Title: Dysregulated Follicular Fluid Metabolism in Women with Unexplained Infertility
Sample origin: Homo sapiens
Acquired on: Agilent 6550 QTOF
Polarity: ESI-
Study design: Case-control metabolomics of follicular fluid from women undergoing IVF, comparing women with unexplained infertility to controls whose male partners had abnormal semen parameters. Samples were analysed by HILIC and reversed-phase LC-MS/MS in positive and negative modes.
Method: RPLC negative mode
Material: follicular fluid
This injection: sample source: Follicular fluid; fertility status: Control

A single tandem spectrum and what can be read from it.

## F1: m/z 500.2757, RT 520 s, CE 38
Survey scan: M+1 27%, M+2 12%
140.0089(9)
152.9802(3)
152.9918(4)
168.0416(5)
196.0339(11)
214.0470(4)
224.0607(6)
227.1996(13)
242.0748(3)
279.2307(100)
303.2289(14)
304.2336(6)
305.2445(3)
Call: Lipid: LPE 20:4 (C25H44NO7P, [M-H]-).
Assigned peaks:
303.2289: C20H31O2-
279.2307: C18H31O2-
227.1996: C14H27O2-
214.0470: C5H13NO6P-
168.0416: C4H11NO4P-
